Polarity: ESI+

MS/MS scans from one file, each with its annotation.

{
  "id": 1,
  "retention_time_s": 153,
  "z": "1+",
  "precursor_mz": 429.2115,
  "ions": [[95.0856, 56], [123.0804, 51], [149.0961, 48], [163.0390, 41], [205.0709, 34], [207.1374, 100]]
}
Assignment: Tentative composition C21H33O9+. Estimated probability 0.51.
Peak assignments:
- m/z 207.1374 C13H19O2+
- m/z 205.0709 C8H13O6+
- m/z 163.0390 C9H7O3+
- m/z 149.0961 C10H13O+
- m/z 123.0804 C8H11O+
- m/z 95.0856 C7H11+

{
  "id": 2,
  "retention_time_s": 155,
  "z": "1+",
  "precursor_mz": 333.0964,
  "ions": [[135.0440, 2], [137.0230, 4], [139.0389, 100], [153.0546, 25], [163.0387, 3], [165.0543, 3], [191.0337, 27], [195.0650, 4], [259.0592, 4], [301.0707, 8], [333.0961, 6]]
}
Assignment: The ion is C17H17O7+. Estimated probability 0.97.
Peak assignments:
- m/z 333.0961 precursor
- m/z 301.0707 C16H13O6+
- m/z 195.0650 C10H11O4+
- m/z 191.0337 C10H7O4+
- m/z 153.0546 C8H9O3+
- m/z 139.0389 C7H7O3+
- m/z 137.0230 C7H5O3+

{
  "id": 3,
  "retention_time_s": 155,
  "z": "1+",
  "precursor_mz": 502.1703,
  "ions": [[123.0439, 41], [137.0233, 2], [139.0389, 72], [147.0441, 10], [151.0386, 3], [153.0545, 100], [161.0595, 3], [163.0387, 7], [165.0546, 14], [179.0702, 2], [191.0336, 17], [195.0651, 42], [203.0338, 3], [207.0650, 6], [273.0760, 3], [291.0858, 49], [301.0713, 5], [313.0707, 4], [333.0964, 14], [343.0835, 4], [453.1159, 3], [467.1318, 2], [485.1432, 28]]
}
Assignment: The ion is C25H28NO10+. Likely class: Flavonoids. Estimated probability 1.00.
Peak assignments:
- m/z 485.1432 C25H25O10+
- m/z 333.0964 C17H17O7+
- m/z 301.0713 C16H13O6+
- m/z 291.0858 C15H15O6+
- m/z 207.0650 C11H11O4+
- m/z 195.0651 C10H11O4+
- m/z 191.0336 C10H7O4+
- m/z 165.0546 C9H9O3+
- m/z 163.0387 C9H7O3+
- m/z 153.0545 C8H9O3+
- m/z 147.0441 C9H7O2+
- m/z 139.0389 C7H7O3+
- m/z 123.0439 C7H7O2+

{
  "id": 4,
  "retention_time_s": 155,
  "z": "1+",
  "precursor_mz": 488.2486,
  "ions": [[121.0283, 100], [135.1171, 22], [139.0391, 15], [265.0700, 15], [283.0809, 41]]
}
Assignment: The ion is C23H38NO10+. Estimated probability 0.95.
Peak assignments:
- m/z 283.0809 C13H15O7+
- m/z 265.0700 C13H13O6+
- m/z 139.0391 C7H7O3+
- m/z 135.1171 C10H15+
- m/z 121.0283 C7H5O2+

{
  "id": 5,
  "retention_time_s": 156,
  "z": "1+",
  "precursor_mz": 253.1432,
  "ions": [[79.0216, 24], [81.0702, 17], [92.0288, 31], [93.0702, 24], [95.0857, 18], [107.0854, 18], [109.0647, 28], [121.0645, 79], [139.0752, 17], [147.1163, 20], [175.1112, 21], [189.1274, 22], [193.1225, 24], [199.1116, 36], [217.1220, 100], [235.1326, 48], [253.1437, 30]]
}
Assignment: The ion is C14H21O4+. Possibly formed in the source. Estimated probability 1.00.
Peak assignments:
- m/z 253.1437 precursor
- m/z 235.1326 C14H19O3+
- m/z 217.1220 C14H17O2+
- m/z 199.1116 C14H15O+
- m/z 193.1225 C12H17O2+
- m/z 189.1274 C13H17O+
- m/z 175.1112 C12H15O+
- m/z 147.1163 C11H15+
- m/z 139.0752 C8H11O2+
- m/z 121.0645 C8H9O+
- m/z 109.0647 C7H9O+
- m/z 107.0854 C8H11+
- m/z 95.0857 C7H11+
- m/z 93.0702 C7H9+
- m/z 81.0702 C6H9+

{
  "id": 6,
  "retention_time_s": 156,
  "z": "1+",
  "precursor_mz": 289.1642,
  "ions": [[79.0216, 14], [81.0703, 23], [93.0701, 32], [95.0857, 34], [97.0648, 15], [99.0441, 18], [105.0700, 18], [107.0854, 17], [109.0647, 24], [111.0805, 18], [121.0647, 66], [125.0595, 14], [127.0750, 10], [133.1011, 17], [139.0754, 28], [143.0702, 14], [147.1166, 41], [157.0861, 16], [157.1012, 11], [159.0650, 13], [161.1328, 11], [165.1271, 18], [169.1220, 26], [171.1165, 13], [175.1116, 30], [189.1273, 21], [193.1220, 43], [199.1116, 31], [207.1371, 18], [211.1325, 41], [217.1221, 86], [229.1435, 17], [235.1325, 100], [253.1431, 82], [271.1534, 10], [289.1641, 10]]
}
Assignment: The ion is C14H25O6+. Estimated probability 1.00.
Peak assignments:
- m/z 289.1641 precursor
- m/z 271.1534 C14H23O5+
- m/z 253.1431 C14H21O4+
- m/z 235.1325 C14H19O3+
- m/z 229.1435 C12H21O4+
- m/z 217.1221 C14H17O2+
- m/z 211.1325 C12H19O3+
- m/z 207.1371 C13H19O2+
- m/z 199.1116 C14H15O+
- m/z 193.1220 C12H17O2+
- m/z 189.1273 C13H17O+
- m/z 175.1116 C12H15O+
- m/z 171.1165 C13H15+
- m/z 169.1220 C10H17O2+
- m/z 165.1271 C11H17O+
- m/z 161.1328 C12H17+
- m/z 159.0650 C7H11O4+
- m/z 157.1012 C12H13+
- m/z 157.0861 C8H13O3+
- m/z 147.1166 C11H15+
- m/z 143.0702 C7H11O3+
- m/z 139.0754 C8H11O2+
- m/z 133.1011 C10H13+
- m/z 127.0750 C7H11O2+
- m/z 125.0595 C7H9O2+
- m/z 121.0647 C8H9O+
- m/z 111.0805 C7H11O+
- m/z 109.0647 C7H9O+
- m/z 107.0854 C8H11+
- m/z 105.0700 C8H9+
- m/z 99.0441 C5H7O2+
- m/z 97.0648 C6H9O+
- m/z 95.0857 C7H11+
- m/z 93.0701 C7H9+
- m/z 81.0703 C6H9+

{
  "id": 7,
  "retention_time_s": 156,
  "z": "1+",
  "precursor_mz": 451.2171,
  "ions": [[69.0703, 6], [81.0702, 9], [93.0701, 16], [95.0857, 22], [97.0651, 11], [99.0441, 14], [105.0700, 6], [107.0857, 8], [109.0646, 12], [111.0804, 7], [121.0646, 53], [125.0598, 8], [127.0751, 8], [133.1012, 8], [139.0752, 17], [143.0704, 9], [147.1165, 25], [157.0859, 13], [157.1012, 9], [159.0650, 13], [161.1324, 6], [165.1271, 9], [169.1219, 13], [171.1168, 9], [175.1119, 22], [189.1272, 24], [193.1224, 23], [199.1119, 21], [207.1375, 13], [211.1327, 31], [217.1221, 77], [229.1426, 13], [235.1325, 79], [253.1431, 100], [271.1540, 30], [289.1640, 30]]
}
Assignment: The ion is C20H35O11+. Estimated probability 0.98.
Peak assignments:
- m/z 289.1640 C14H25O6+
- m/z 271.1540 C14H23O5+
- m/z 253.1431 C14H21O4+
- m/z 235.1325 C14H19O3+
- m/z 229.1426 C12H21O4+
- m/z 217.1221 C14H17O2+
- m/z 211.1327 C12H19O3+
- m/z 207.1375 C13H19O2+
- m/z 199.1119 C14H15O+
- m/z 193.1224 C12H17O2+
- m/z 189.1272 C13H17O+
- m/z 175.1119 C12H15O+
- m/z 171.1168 C13H15+
- m/z 169.1219 C10H17O2+
- m/z 165.1271 C11H17O+
- m/z 161.1324 C12H17+
- m/z 159.0650 C7H11O4+
- m/z 157.1012 C12H13+
- m/z 157.0859 C8H13O3+
- m/z 147.1165 C11H15+
- m/z 143.0704 C7H11O3+
- m/z 139.0752 C8H11O2+
- m/z 133.1012 C10H13+
- m/z 127.0751 C7H11O2+
- m/z 125.0598 C7H9O2+
- m/z 121.0646 C8H9O+
- m/z 111.0804 C7H11O+
- m/z 109.0646 C7H9O+
- m/z 107.0857 C8H11+
- m/z 105.0700 C8H9+
- m/z 99.0441 C5H7O2+
- m/z 97.0651 C6H9O+
- m/z 95.0857 C7H11+
- m/z 93.0701 C7H9+
- m/z 81.0702 C6H9+
- m/z 69.0703 C5H9+

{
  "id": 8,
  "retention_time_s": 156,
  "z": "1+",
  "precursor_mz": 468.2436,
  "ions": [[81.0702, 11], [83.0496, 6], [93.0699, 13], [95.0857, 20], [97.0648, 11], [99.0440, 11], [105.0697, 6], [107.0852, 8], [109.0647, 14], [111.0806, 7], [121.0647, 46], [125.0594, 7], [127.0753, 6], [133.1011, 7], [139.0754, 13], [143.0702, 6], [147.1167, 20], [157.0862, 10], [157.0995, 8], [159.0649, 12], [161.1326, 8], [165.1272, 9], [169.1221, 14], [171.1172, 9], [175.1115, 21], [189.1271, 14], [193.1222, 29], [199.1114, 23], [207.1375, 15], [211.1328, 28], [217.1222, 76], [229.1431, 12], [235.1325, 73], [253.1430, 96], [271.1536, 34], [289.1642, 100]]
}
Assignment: C20H38NO11+; most likely C20H34O11 as [M+NH4]+. No structure assigned. Estimated probability 0.99.
Peak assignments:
- m/z 289.1642 C14H25O6+
- m/z 271.1536 C14H23O5+
- m/z 253.1430 C14H21O4+
- m/z 235.1325 C14H19O3+
- m/z 229.1431 C12H21O4+
- m/z 217.1222 C14H17O2+
- m/z 211.1328 C12H19O3+
- m/z 207.1375 C13H19O2+
- m/z 199.1114 C14H15O+
- m/z 193.1222 C12H17O2+
- m/z 189.1271 C13H17O+
- m/z 175.1115 C12H15O+
- m/z 171.1172 C13H15+
- m/z 169.1221 C10H17O2+
- m/z 165.1272 C11H17O+
- m/z 161.1326 C12H17+
- m/z 159.0649 C7H11O4+
- m/z 157.0862 C8H13O3+
- m/z 147.1167 C11H15+
- m/z 143.0702 C7H11O3+
- m/z 139.0754 C8H11O2+
- m/z 133.1011 C10H13+
- m/z 127.0753 C7H11O2+
- m/z 125.0594 C7H9O2+
- m/z 121.0647 C8H9O+
- m/z 111.0806 C7H11O+
- m/z 109.0647 C7H9O+
- m/z 107.0852 C8H11+
- m/z 105.0697 C8H9+
- m/z 99.0440 C5H7O2+
- m/z 97.0648 C6H9O+
- m/z 95.0857 C7H11+
- m/z 93.0699 C7H9+
- m/z 83.0496 C5H7O+
- m/z 81.0702 C6H9+

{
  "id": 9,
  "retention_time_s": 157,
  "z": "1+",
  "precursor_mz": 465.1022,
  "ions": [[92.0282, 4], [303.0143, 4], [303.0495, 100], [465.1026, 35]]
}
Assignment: The ion is C21H21O12+. Likely class: Flavonoids. Estimated probability 1.00.
Peak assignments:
- m/z 465.1026 precursor
- m/z 303.0495 C15H11O7+
Chance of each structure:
- Delphinidin 3-galactoside, OCC1OC(Oc2cc3c(O)cc(O)cc3[o+]c2-c2cc(O)c(O)c(O)c2)C(O)C(O)C1O as [M]+ (0.30)
- O=c1oc2cc(O)cc(O)c2c(-c2ccc(O)c(O)c2)c1OC1OC(CO)C(O)C(O)C1O as [M+H]+ (0.06)
- Hyperoside, O=c1c(OC2OC(CO)C(O)C(O)C2O)c(-c2ccc(O)c(O)c2)oc2cc(O)cc(O)c12 as [M+H]+ (0.06)
- something else (0.58)

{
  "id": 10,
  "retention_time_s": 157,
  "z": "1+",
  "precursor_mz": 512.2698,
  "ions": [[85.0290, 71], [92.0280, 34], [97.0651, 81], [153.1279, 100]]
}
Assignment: C22H42NO12+; most likely C22H38O12 as [M+NH4]+. No structure assigned. Estimated probability 0.98.
Peak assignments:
- m/z 153.1279 C10H17O+
- m/z 97.0651 C6H9O+
- m/z 85.0290 C4H5O2+

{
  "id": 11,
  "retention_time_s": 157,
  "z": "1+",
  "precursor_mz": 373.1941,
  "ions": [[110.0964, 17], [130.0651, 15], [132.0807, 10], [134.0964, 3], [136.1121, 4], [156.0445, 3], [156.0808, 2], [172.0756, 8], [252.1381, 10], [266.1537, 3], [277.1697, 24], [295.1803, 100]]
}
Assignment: Ion C21H29N2O2S+; neutral C21H28N2O2S, RDBE 9; structure open.
Peak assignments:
- m/z 295.1803 C19H23N2O+
- m/z 277.1697 C19H21N2+
- m/z 252.1381 C17H18NO+
- m/z 172.0756 C11H10NO+
- m/z 132.0807 C9H10N+
- m/z 130.0651 C9H8N+
- m/z 110.0964 C7H12N+

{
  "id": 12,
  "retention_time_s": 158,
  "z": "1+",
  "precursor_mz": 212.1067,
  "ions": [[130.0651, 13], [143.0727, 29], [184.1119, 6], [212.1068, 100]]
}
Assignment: C14H14NO+; most likely C14H13NO as [M+H]+. No structure assigned. Estimated probability 0.90.
Peak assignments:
- m/z 212.1068 precursor
- m/z 184.1119 C13H14N+
- m/z 143.0727 C10H9N+•
- m/z 130.0651 C9H8N+
Chance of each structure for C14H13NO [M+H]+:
- 9-methyl-3-methylidene-1,2-dihydrocarbazol-4-one, C=C1CCc2c(c3ccccc3n2C)C1=O (0.30)
- 4-[(1E)-3-methylbuta-1,3-dienyl]-1H-indole-3-carbaldehyde, C=C(C)C=Cc1cccc2[nH]cc(C=O)c12 (0.16)
- something else (0.54)

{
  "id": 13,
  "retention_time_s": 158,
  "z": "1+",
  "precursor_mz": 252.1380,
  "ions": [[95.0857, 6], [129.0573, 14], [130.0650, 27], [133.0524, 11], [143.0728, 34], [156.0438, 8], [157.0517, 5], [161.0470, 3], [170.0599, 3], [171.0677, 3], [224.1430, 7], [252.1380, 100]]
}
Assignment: The ion is C17H18NO+. Possibly formed in the source. Estimated probability 0.99.
Peak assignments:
- m/z 252.1380 precursor
- m/z 224.1430 C16H18N+
- m/z 170.0599 C11H8NO+
- m/z 157.0517 C10H7NO+•
- m/z 156.0438 C10H6NO+
- m/z 143.0728 C10H9N+•
- m/z 133.0524 C8H7NO+•
- m/z 130.0650 C9H8N+
- m/z 129.0573 C9H7N+•
- m/z 95.0857 C7H11+

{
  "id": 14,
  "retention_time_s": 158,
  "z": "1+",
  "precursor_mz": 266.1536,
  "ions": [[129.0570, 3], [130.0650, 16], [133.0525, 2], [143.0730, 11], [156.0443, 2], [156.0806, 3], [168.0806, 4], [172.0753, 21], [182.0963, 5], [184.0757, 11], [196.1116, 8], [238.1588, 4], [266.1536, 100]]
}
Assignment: The ion is best explained as C18H20NO+.
Peak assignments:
- m/z 266.1536 precursor
- m/z 238.1588 C17H20N+
- m/z 196.1116 C14H14N+
- m/z 184.0757 C12H10NO+
- m/z 182.0963 C13H12N+
- m/z 172.0753 C11H10NO+
- m/z 168.0806 C12H10N+
- m/z 156.0806 C11H10N+
- m/z 156.0443 C10H6NO+
- m/z 143.0730 C10H9N+•
- m/z 133.0525 C8H7NO+•
- m/z 130.0650 C9H8N+
- m/z 129.0570 C9H7N+•

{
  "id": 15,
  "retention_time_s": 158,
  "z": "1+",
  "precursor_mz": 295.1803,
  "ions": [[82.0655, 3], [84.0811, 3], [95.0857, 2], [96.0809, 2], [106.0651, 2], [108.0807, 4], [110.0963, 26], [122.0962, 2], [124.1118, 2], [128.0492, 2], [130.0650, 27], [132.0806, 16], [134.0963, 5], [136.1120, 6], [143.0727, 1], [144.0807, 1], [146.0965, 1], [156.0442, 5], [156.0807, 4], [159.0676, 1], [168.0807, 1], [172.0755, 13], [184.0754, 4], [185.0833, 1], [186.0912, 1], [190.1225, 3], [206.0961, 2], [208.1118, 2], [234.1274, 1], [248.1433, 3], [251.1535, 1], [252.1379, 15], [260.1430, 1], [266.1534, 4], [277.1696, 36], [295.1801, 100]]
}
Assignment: The ion is C19H23N2O+. Likely class: Quinolines and derivatives. Estimated probability 1.00. May be an in-source fragment of 11.
Peak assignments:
- m/z 295.1801 precursor
- m/z 277.1696 C19H21N2+
- m/z 266.1534 C18H20NO+
- m/z 252.1379 C17H18NO+
- m/z 248.1433 C18H18N+
- m/z 208.1118 C15H14N+
- m/z 206.0961 C15H12N+
- m/z 190.1225 C12H16NO+
- m/z 184.0754 C12H10NO+
- m/z 172.0755 C11H10NO+
- m/z 156.0807 C11H10N+
- m/z 156.0442 C10H6NO+
- m/z 136.1120 C9H14N+
- m/z 134.0963 C9H12N+
- m/z 132.0806 C9H10N+
- m/z 130.0650 C9H8N+
- m/z 128.0492 C9H6N+
- m/z 124.1118 C8H14N+
- m/z 122.0962 C8H12N+
- m/z 110.0963 C7H12N+
- m/z 108.0807 C7H10N+
- m/z 106.0651 C7H8N+
- m/z 96.0809 C6H10N+
- m/z 95.0857 C7H11+
- m/z 84.0811 C5H10N+
- m/z 82.0655 C5H8N+

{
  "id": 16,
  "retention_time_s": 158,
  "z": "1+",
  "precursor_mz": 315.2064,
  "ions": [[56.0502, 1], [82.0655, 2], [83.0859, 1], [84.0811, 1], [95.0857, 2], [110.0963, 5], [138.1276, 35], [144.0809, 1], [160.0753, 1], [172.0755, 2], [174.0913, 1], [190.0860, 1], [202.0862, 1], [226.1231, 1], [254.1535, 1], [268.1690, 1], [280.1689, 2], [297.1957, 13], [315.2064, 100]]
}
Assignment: C19H27N2O2+; most likely C19H26N2O2 as [M+H]+. No structure assigned. Likely class: Indoles and derivatives. Estimated probability 0.98.
Peak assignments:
- m/z 315.2064 precursor
- m/z 297.1957 C19H25N2O+
- m/z 280.1689 C19H22NO+
- m/z 226.1231 C15H16NO+
- m/z 174.0913 C11H12NO+
- m/z 172.0755 C11H10NO+
- m/z 160.0753 C10H10NO+
- m/z 138.1276 C9H16N+
- m/z 110.0963 C7H12N+
- m/z 95.0857 C7H11+
- m/z 82.0655 C5H8N+
Chance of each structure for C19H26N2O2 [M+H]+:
- CCC1CN2CCC1CC2C12Nc3ccccc3C1(O)CCO2 (0.24)
- Dihydroquinamine, CC1CC2CCC1CC2(N)C12Nc3ccccc3C1(O)CCO2 (0.05)
- something else (0.71)

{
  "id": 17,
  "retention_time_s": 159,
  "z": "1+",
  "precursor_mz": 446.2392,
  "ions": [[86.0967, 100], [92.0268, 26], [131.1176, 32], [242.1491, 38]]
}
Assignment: C22H32N5O5+; most likely C22H31N5O5 as [M+H]+. No structure assigned. Likely class: Polypeptides. Estimated probability 0.98.
Peak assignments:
- m/z 242.1491 C11H20N3O3+
- m/z 131.1176 C6H15N2O+
- m/z 86.0967 C5H12N+
Chance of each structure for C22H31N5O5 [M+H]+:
- CC(C)CC(N)C(=O)NC(CCC(N)=O)C(=O)NC(Cc1c[nH]c2ccccc12)C(=O)O (0.43)
- CCC(C)C(N)C(=O)NC(CCC(N)=O)C(=O)NC(Cc1c[nH]c2ccccc12)C(=O)O (0.10)
- something else (0.47)

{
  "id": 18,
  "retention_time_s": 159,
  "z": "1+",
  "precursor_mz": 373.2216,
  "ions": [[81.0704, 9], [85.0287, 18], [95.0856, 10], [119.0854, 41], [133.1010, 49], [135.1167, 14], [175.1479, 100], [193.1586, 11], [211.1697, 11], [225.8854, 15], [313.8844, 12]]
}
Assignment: C19H33O7+; most likely C19H32O7 as [M+H]+. No structure assigned. Estimated probability 0.87.
Peak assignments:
- m/z 211.1697 C13H23O2+
- m/z 193.1586 C13H21O+
- m/z 175.1479 C13H19+
- m/z 135.1167 C10H15+
- m/z 133.1010 C10H13+
- m/z 119.0854 C9H11+
- m/z 95.0856 C7H11+
- m/z 85.0287 C4H5O2+
- m/z 81.0704 C6H9+
